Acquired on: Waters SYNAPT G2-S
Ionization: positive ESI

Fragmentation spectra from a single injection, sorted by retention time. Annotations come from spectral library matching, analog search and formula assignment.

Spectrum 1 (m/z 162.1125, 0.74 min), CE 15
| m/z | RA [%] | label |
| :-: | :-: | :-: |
| 102.0919 | 64 | C5H12NO+ (loss of C2H4O2) |
| 103.0393 | 43 | C4H7O3+ (loss of C3H9N) |
| 103.0946 | 9 |  |
| 104.0411 | 6 |  |
| 162.1128 | 100 | C7H16NO3+ precursor |
-> Ion formula C7H16NO3+; adduct and structure open. Class: Organonitrogen compounds.

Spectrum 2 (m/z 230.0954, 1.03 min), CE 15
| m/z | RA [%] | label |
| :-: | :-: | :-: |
| 100.0223 | 9 | C4H6NS+ |
| 127.0329 | 100 | C5H7N2S+ |
| 128.0369 | 9 |  |
| 143.0273 | 7 | C5H7N2OS+ (loss of C4H9NO) |
| 186.1054 | 5 | C8H16N3S+ (loss of CO2) |
-> Ion formula C9H16N3O2S+; adduct and structure open.

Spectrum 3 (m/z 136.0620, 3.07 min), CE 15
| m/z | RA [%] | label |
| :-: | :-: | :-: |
| 109.0765 | 11 |  |
| 110.0358 | 74 |  |
| 110.8536 | 4 |  |
| 114.0670 | 6 |  |
| 117.9063 | 4 |  |
| 117.9888 | 5 |  |
| 119.0367 | 100 | C3H8N2OP+ (loss of NH3) |
| 120.0158 | 5 |  |
| 120.0209 | 10 |  |
| 120.0406 | 8 |  |
| 130.0981 | 5 |  |
| 136.0618 | 27 |  |
-> Ion formula C3H11N3OP+; adduct and structure open. Possibly formed in the source.

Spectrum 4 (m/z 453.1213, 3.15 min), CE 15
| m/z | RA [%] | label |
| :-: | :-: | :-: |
| 159.0277 | 100 | C5H4N4NaO+ |
| 160.0306 | 8 |  |
| 317.0847 | 14 |  |
| 453.1217 | 92 | C16H22N4NaO10+ precursor |
-> Likely formula C16H22N4O10 ([M+Na]+, ion C16H22N4NaO10+).

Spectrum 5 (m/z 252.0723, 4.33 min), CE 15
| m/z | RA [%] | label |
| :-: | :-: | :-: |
| 108.0569 | 10 |  |
| 118.0415 | 13 |  |
| 119.0359 | 20 | C5H3N4+ |
| 120.0433 | 8 |  |
| 121.0508 | 31 | C5H5N4+ |
| 135.0665 | 45 | C6H7N4+ |
| 136.0618 | 44 | C5H6N5+ |
| 136.0672 | 8 |  |
| 148.0616 | 33 |  |
| 160.0621 | 23 | C7H6N5+ (loss of C2H4O4) |
| 162.0773 | 100 | C7H8N5+ (loss of C2H2O4) |
| 188.0568 | 42 | C8H6N5O+ (loss of CH2O2 + H2O) |
| 192.0511 | 36 | C7H6N5O2+ (loss of C2H4O2) |
| 252.0717 | 15 | C9H10N5O4+ precursor |
-> Likely formula C9H9N5O4 ([M+H]+, ion C9H10N5O4+). Class: Carboxylic acids and derivatives.
Candidates for C9H9N5O4 [M+H]+, with the chance of each: 32% 2-(9H-purin-6-ylamino)butanedioic acid, O=C(O)CC(Nc1ncnc2[nH]cnc12)C(=O)O; 4% O=C(O)CC(N=c1ncnc2[nH][nH]cc1-2)C(=O)O (in silico); 64% something else

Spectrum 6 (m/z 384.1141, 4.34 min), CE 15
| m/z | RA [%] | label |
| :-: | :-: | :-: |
| 119.0352 | 7 | C5H3N4+ |
| 135.0658 | 6 |  |
| 136.0630 | 19 | C7H8N2O+• |
| 148.0626 | 8 | C6H6N5+ |
| 162.0770 | 36 |  |
| 163.0808 | 8 |  |
| 188.0560 | 26 |  |
| 192.0512 | 17 |  |
| 206.0639 | 7 |  |
| 234.0598 | 13 | C6H10N4O6+• |
| 252.0730 | 100 | C9H10N5O4+ from *n1cnc2c(NC(CC(=O)O)C(=O)O)ncnc21 |
| 253.0722 | 9 |  |
-> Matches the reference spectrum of S-N6-succinyladenosine. Formula C14H17N5O8, ion [M+H]+, structure O=C(O)CC(Nc1ncnc2c1ncn2C1OC(CO)C(O)C1O)C(=O)O. (Nucleosides, nucleotides, and analogues / Purine nucleosides)

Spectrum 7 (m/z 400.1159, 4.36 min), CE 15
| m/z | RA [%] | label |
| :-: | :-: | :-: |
| 140.0166 | 100 | C6H6NOS+ |
| 141.0201 | 12 |  |
| 142.0120 | 5 |  |
| 149.0043 | 9 |  |
| 166.0325 | 31 | C8H8NOS+ |
| 182.0262 | 8 |  |
| 208.0427 | 36 | C10H10NO2S+ |
| 317.0929 | 10 |  |
-> Likely formula C16H21N3O7S ([M+H]+, ion C16H22N3O7S+). Class: Carboxylic acids and derivatives.
Candidates for C16H21N3O7S [M+H]+, with the chance of each: 51% CC(=O)Nc1ccc(O)c(SCC(NC(=O)CCC(N)C(=O)O)C(=O)O)c1; 49% something else

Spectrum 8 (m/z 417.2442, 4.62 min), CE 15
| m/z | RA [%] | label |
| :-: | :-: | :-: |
| 112.0868 | 3 | C5H10N3+ |
| 116.0713 | 9 | C5H10NO2+ |
| 130.0965 | 5 |  |
| 136.0622 | 4 | C5H6N5+ |
| 156.1131 | 12 | C7H14N3O+ |
| 158.0923 | 15 | C6H12N3O2+ |
| 173.1285 | 5 | C8H17N2O2+ |
| 175.1187 | 24 | C6H15N4O2+ |
| 197.1295 | 3 | C10H17N2O2+ |
| 271.1754 | 11 |  |
| 272.1780 | 3 |  |
| 387.2338 | 3 | C16H31N6O5+ (loss of CH2O) |
| 399.2329 | 6 |  |
| 417.2441 | 100 | C17H33N6O6+ precursor |
-> Likely formula C17H32N6O6 ([M+H]+, ion C17H33N6O6+).

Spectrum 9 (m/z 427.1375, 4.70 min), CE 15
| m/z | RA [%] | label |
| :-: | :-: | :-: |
| 119.0363 | 8 | C5H3N4+ |
| 136.0622 | 100 | C5H6N5+ |
| 137.0670 | 7 |  |
| 144.0659 | 45 | C6H10NO3+ |
-> Likely formula C16H22N6O6S ([M+H]+, ion C16H23N6O6S+). Class: 5'-deoxyribonucleosides.
Candidates for C16H22N6O6S [M+H]+, with the chance of each: 21% CC(=O)NC(CCSCC1OC(n2cnc3c(N)ncnc32)C(O)C1O)C(=O)O (in silico); 79% something else

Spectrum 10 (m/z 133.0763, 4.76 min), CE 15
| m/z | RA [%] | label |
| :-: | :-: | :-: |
| 104.0477 | 2 |  |
| 104.0532 | 2 |  |
| 106.0659 | 7 | C7H8N+ (loss of HCN) |
| 117.0457 | 5 | C7H5N2+ (loss of CH4) |
| 118.0525 | 30 | C7H6N2+• |
| 119.0564 | 3 |  |
| 123.1164 | 1 |  |
| 131.0601 | 20 |  |
| 133.0761 | 100 | C8H9N2+ precursor |
-> Likely formula C8H8N2 ([M+H]+, ion C8H9N2+).
Candidates for C8H8N2 [M+H]+, with the chance of each: 40% 5-Methylbenzimidazole, Cc1ccc2nc[nH]c2c1; 8% 4-methyl-1H-benzimidazole, Cc1cccc2[nH]cnc12; 52% something else

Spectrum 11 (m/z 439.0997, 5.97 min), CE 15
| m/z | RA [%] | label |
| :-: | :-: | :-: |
| 172.0862 | 43 |  |
| 197.0943 | 22 |  |
| 198.0631 | 13 | C8H10N2O4+• |
| 198.0685 | 25 |  |
| 198.1028 | 15 | C12H12N3+ |
| 224.1144 | 12 |  |
| 243.0875 | 48 |  |
| 323.1175 | 22 | C15H20N2O4P+ |
| 341.1244 | 48 | C17H17N4O4+ (loss of H3PO4) |
| 359.1354 | 40 | C17H19N4O5+ (loss of HPO3) |
| 396.0982 | 47 |  |
| 421.0884 | 35 |  |
| 422.0877 | 14 |  |
| 439.1005 | 100 | C17H20N4O8P+ precursor |
-> Likely formula C17H19N4O8P ([M+H]+, ion C17H20N4O8P+).

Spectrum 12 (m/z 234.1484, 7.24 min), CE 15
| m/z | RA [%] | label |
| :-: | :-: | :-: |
| 130.0676 | 33 |  |
| 133.0528 | 54 | C8H7NO+• |
| 146.0615 | 67 |  |
| 147.0673 | 34 | C9H9NO+• |
| 148.0756 | 100 | C9H10NO+ (loss of C5H10O) |
| 150.0920 | 31 | C9H12NO+ (loss of C5H8O) |
| 162.0914 | 41 | C10H12NO+ (loss of C4H8O) |
| 172.0751 | 32 | C11H10NO+ (loss of C3H10O) |
| 173.0824 | 47 |  |
| 176.0716 | 32 | C10H10NO2+ (loss of C4H10) |
| 188.1076 | 54 | C12H14NO+ (loss of C2H6O) |
| 192.1406 | 30 |  |
| 216.1375 | 75 |  |
| 234.1465 | 46 | C14H20NO2+ precursor |
-> Ion formula C14H20NO2+; adduct and structure open.

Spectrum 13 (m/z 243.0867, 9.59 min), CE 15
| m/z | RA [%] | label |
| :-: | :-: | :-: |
| 103.0546 | 16 | C8H7+ |
| 116.0497 | 12 | C8H6N+ |
| 118.0653 | 14 | C8H8N+ |
| 130.0654 | 12 | C9H8N+ |
| 145.0762 | 24 | C9H9N2+ (loss of C3H2N2O2) |
| 157.0638 | 7 |  |
| 170.0715 | 37 | C10H8N3+ (loss of C2H3NO2) |
| 171.0751 | 5 |  |
| 172.0867 | 72 | C10H10N3+ (loss of C2HNO2) |
| 173.0896 | 10 |  |
| 198.0662 | 100 | C11H8N3O+ (loss of CH3NO) |
| 199.0686 | 14 |  |
| 200.0815 | 6 | C11H10N3O+ (loss of HNCO) |
| 243.0871 | 33 | C12H11N4O2+ precursor |
-> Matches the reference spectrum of lumichrome. Formula C12H10N4O2, ion [M+H]+, structure Cc1cc2nc3[nH]c(=O)[nH]c(=O)c3nc2cc1C. Class: Organoheterocyclic compounds > Pteridines and derivatives.

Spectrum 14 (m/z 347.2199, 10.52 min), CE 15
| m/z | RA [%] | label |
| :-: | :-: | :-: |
| 105.0701 | 50 | C8H9+ |
| 117.0699 | 28 | C9H9+ |
| 129.0705 | 33 | C10H9+ |
| 131.0854 | 43 | C10H11+ |
| 133.1019 | 28 | C10H13+ |
| 138.1224 | 48 |  |
| 141.0691 | 27 |  |
| 142.0768 | 28 |  |
| 143.0856 | 52 | C11H11+ |
| 145.1013 | 49 | C11H13+ |
| 155.0867 | 40 | C12H11+ |
| 163.1113 | 42 | C11H15O+ |
| 173.0964 | 100 | C12H13O+ |
| 347.2197 | 45 | C21H31O4+ precursor |
-> Likely formula C21H30O4 ([M+H]+, ion C21H31O4+). Class: Steroids and steroid derivatives.
Candidates for C21H30O4 [M+H]+, with the chance of each: 12% CC(=O)C1(O)CCC2C3CC=C4CC(=O)CCC4(C)C3C(O)CC21C; 6% CC(=O)C1(O)CCC2C3C(=O)C=C4CC(O)CCC4(C)C3CCC21C; 5% CC(=O)C1CCC2C3C(=O)C=C4CC(O)CCC4(C)C3C(O)CC12C; 77% something else

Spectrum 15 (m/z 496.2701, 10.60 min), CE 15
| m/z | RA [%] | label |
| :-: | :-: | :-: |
| 126.0221 | 40 | C2H8NO3S+ |
| 157.1011 | 24 | C12H13+ |
| 169.1011 | 17 | C13H13+ |
| 183.1167 | 22 | C14H15+ |
| 199.1481 | 19 | C15H19+ |
| 209.1323 | 30 | C16H17+ |
| 227.1429 | 26 | C16H19O+ |
| 235.1475 | 33 | C18H19+ |
| 317.2254 | 54 | C24H29+ |
| 335.2361 | 100 | C24H31O+ |
| 336.2396 | 28 |  |
| 353.2465 | 35 | C24H33O2+ |
| 460.2500 | 21 | C26H38NO4S+ (loss of 2 H2O) |
| 478.2605 | 19 |  |
-> Ion formula C26H42NO6S+; adduct and structure open.

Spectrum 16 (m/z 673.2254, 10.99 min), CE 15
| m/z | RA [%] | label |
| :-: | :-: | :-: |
| 121.0284 | 18 | C7H5O2+ |
| 126.0563 | 8 |  |
| 138.0553 | 100 | C7H8NO2+ |
| 139.0596 | 6 |  |
| 144.0645 | 8 |  |
| 151.0395 | 7 | C8H7O3+ |
| 168.0654 | 17 | C8H10NO3+ |
| 186.0751 | 8 |  |
| 197.0439 | 8 | C9H9O5+ |
| 204.0870 | 12 | C8H14NO5+ |
| 290.0822 | 7 | C18H12NO3+ |
| 290.0897 | 5 |  |
| 366.1376 | 9 |  |
-> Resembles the [M+H-H2O]+ spectrum of 6'-SLN (CC(=O)NC1C(O)OC(CO)C(OC2OC(COC3(C(=O)O)CC(O)C(NC(C)=O)C(C(O)C(O)CO)O3)C(O)C(O)C2O)C1O, m/z 657.2349); the precursor differs by +O. Ion formula C25H41N2O19+. Reads as an extra oxygen (hydroxylated or oxidized form). The formula is firmer than the structure.

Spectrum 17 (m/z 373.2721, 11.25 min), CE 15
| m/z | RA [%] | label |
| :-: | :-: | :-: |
| 102.9101 | 32 |  |
| 105.0702 | 58 | C8H9+ |
| 107.0863 | 40 | C8H11+ |
| 119.0862 | 56 | C9H11+ |
| 131.0856 | 44 | C10H11+ |
| 133.1010 | 57 | C10H13+ |
| 145.1021 | 45 | C11H13+ |
| 147.1176 | 49 | C11H15+ |
| 156.1758 | 36 |  |
| 159.1169 | 100 | C12H15+ |
| 161.1334 | 35 | C12H17+ |
| 173.1330 | 32 | C13H17+ |
| 185.1323 | 31 | C14H17+ |
| 355.2629 | 72 | C24H35O2+ (loss of H2O) |
-> Ion formula C24H37O3+; adduct and structure open. Class: Steroids and steroid derivatives.

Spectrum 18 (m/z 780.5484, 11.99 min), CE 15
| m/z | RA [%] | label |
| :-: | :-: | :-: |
| 125.0000 | 7 | C2H6O4P+ |
| 184.0734 | 100 | C5H15NO4P+ |
| 185.0769 | 7 |  |
| 780.5474 | 18 | C44H79NO8P+ precursor |
-> Lipid: PC 36:5 (C44H78NO8P, [M+H]+).

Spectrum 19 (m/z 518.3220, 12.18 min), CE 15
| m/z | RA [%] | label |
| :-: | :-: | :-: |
| 104.1074 | 7 | C5H14NO+ |
| 124.9998 | 17 | C2H6O4P+ |
| 184.0733 | 100 | C5H15NO4P+ |
| 185.0770 | 7 |  |
| 459.2454 | 6 |  |
-> Fragments are those of a lysophosphatidylcholine. Mass fits LPC 18:3, C26H48NO7P, as [M+H]+.

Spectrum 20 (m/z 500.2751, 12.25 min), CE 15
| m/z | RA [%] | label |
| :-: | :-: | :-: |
| 105.0706 | 23 | C8H9+ |
| 117.0704 | 29 | C9H9+ |
| 119.0859 | 23 | C9H11+ |
| 129.0702 | 19 | C10H9+ |
| 131.0860 | 34 | C10H11+ |
| 133.1006 | 19 | C10H13+ |
| 145.1019 | 18 | C11H13+ |
| 147.1158 | 17 |  |
| 159.1171 | 31 | C12H15+ |
| 185.1323 | 17 | C14H17+ |
| 264.2676 | 18 |  |
| 328.2627 | 42 | C22H34NO+ |
| 359.2570 | 100 | C23H35O3+ |
| 360.2599 | 22 |  |
-> Level 3: LPE 20:5 | C25H42NO7P | [M+H]+. The chain is known only by its carbons and double bonds.

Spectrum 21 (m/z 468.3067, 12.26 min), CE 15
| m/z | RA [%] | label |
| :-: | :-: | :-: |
| 104.1075 | 23 | C5H14NO+ |
| 105.0703 | 4 | C8H9+ |
| 119.0862 | 5 | C9H11+ |
| 125.0003 | 17 | C2H6O4P+ |
| 144.1022 | 4 | C7H14NO2+ |
| 184.0732 | 100 | C5H15NO4P+ |
| 234.1123 | 5 | C13H16NO3+ |
| 450.2978 | 8 | C22H45NO6P+ (loss of H2O) |
| 468.3048 | 9 | C22H47NO7P+ precursor |
-> Fragments are those of a lysophosphatidylcholine. Mass fits LPC 14:0, C22H46NO7P, as [M+H]+. Branching and the place of the chain on the backbone are not determined.

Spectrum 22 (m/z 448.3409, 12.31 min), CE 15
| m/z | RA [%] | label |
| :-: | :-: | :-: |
| 105.0701 | 5 | C8H9+ |
| 107.0857 | 3 | C8H11+ |
| 117.0702 | 2 | C9H9+ |
| 119.0860 | 5 | C9H11+ |
| 121.1017 | 4 | C9H13+ |
| 131.0859 | 3 | C10H11+ |
| 133.1014 | 4 | C10H13+ |
| 135.1170 | 2 | C10H15+ |
| 144.1021 | 10 | C7H14NO2+ |
| 145.1025 | 3 |  |
| 147.1165 | 3 | C11H15+ |
| 171.1165 | 2 | C13H15+ |
| 185.1326 | 2 | C14H17+ |
| 448.3408 | 100 | C27H46NO4+ precursor |
-> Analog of FA 20:4 amide of gamma-aminobutyric acid; mass difference +58.0419, +C3H6O. That gives C27H45NO4 ([M+H]+). The link is tentative.

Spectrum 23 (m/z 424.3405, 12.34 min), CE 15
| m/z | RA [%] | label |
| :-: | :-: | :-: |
| 105.0709 | 2 | C8H9+ |
| 107.0859 | 1 | C8H11+ |
| 109.1022 | 2 | C8H13+ |
| 119.0852 | 2 | C9H11+ |
| 121.1015 | 1 | C9H13+ |
| 123.1177 | 1 | C9H15+ |
| 133.1019 | 2 | C10H13+ |
| 144.1016 | 8 | C7H14NO2+ |
| 145.1044 | 1 |  |
| 147.1164 | 2 | C11H15+ |
| 161.1324 | 1 | C12H17+ |
| 245.2260 | 2 | C18H29+ |
| 263.2362 | 2 | C18H31O+ |
| 424.3409 | 100 | C25H46NO4+ precursor |
-> Ion formula C25H46NO4+; adduct and structure open. Class: Fatty Acyls.

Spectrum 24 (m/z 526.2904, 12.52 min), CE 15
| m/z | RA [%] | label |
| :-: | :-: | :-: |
| 105.0703 | 15 | C8H9+ |
| 117.0703 | 16 | C9H9+ |
| 119.0856 | 14 | C9H11+ |
| 128.0620 | 8 |  |
| 129.0702 | 11 | C10H9+ |
| 131.0858 | 18 | C10H11+ |
| 133.1019 | 9 | C10H13+ |
| 143.0862 | 13 | C11H11+ |
| 145.1017 | 13 | C11H13+ |
| 171.1168 | 8 | C13H15+ |
| 354.2763 | 24 |  |
| 355.2821 | 8 |  |
| 385.2730 | 100 |  |
| 386.2771 | 31 |  |
-> LPE 22:6, C27H44NO7P, [M+H]+; lysophosphatidylethanolamine by its class-specific fragments. Double-bond position and branching are not determined.

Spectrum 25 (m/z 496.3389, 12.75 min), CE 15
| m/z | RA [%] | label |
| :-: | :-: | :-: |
| 125.0002 | 12 | C2H6O4P+ |
| 184.0737 | 100 | C5H15NO4P+ |
| 185.0765 | 5 |  |
-> Ion formula C24H51NO7P+; adduct and structure open.

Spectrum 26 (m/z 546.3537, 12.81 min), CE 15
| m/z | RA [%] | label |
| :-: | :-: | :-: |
| 104.1075 | 19 | C5H14NO+ |
| 125.0003 | 13 | C2H6O4P+ |
| 184.0735 | 100 | C5H15NO4P+ |
| 185.0765 | 5 |  |
| 528.3426 | 8 |  |
| 546.3534 | 25 | C28H53NO7P+ precursor |
-> [M+H]+ of LPC 20:3, C28H52NO7P (rule-based lipid annotation).

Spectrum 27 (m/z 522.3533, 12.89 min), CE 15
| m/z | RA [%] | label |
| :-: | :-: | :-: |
| 125.0003 | 11 | C2H6O4P+ |
| 184.0735 | 100 | C5H15NO4P+ |
| 185.0769 | 5 |  |
-> Ion formula C26H53NO7P+; adduct and structure open. Class: Glycerophospholipids.

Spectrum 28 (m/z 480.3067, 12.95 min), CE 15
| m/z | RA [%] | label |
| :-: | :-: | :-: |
| 308.2939 | 16 | C20H38NO+ |
| 339.2888 | 100 | C21H39O3+ |
| 340.2918 | 20 |  |
-> Level 3: LPE 18:1 | C23H46NO7P | [M+H]+.

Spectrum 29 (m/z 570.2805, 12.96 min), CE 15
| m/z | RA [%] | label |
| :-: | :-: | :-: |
| 105.0704 | 26 | C8H9+ |
| 117.0702 | 20 | C9H9+ |
| 119.0859 | 20 | C9H11+ |
| 129.0704 | 22 | C10H9+ |
| 131.0856 | 33 | C10H11+ |
| 133.1015 | 15 | C10H13+ |
| 143.0867 | 19 | C11H11+ |
| 145.1015 | 19 | C11H13+ |
| 157.1012 | 18 | C12H13+ |
| 171.1171 | 19 | C13H15+ |
| 184.0730 | 24 |  |
| 311.2360 | 17 |  |
| 385.2728 | 100 |  |
| 386.2747 | 23 |  |
-> Level 3: C28H44NO9P | [M+H]+ | LPS 22:6 or isomer. Compound class: lysophosphatidylserine.

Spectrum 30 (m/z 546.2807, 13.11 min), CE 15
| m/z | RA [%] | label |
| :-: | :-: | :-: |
| 104.1076 | 23 | C5H14NO+ |
| 105.0698 | 4 | C8H9+ |
| 125.0002 | 19 | C2H6O4P+ |
| 166.0629 | 5 | C5H13NO3P+ |
| 184.0735 | 100 | C5H15NO4P+ |
| 269.2258 | 5 | C20H29+ |
| 287.2355 | 5 |  |
| 361.2723 | 13 |  |
| 530.3583 | 7 |  |
-> Likely formula C26H44NO9P ([M+H]+, ion C26H45NO9P+). Class: Glycerophospholipids.

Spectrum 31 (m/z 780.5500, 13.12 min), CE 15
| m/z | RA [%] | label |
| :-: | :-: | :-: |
| 125.0006 | 6 | C2H6O4P+ |
| 184.0736 | 100 | C5H15NO4P+ |
| 185.0769 | 5 |  |
| 780.5507 | 11 | C44H79NO8P+ precursor |
-> Likely formula C44H78NO8P ([M+H]+, ion C44H79NO8P+).

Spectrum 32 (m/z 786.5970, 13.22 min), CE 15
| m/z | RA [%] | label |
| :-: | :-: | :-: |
| 125.0001 | 6 | C2H6O4P+ |
| 184.0733 | 100 | C5H15NO4P+ |
| 185.0768 | 7 |  |
| 645.4821 | 22 |  |
| 646.4848 | 9 |  |
| 649.5167 | 11 | C36H74O7P+ |
| 743.4573 | 8 |  |
| 786.5966 | 19 | C44H85NO8P+ precursor |
-> Ion formula C44H85NO8P+; adduct and structure open. Class: Glycerophospholipids.

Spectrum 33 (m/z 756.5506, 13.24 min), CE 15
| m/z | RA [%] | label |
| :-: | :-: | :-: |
| 125.0001 | 6 | C2H6O4P+ |
| 184.0735 | 100 | C5H15NO4P+ |
| 185.0767 | 5 |  |
| 756.5499 | 14 | C42H79NO8P+ precursor |
-> Likely formula C42H78NO8P ([M+H]+, ion C42H79NO8P+). Class: Glycerophospholipids.
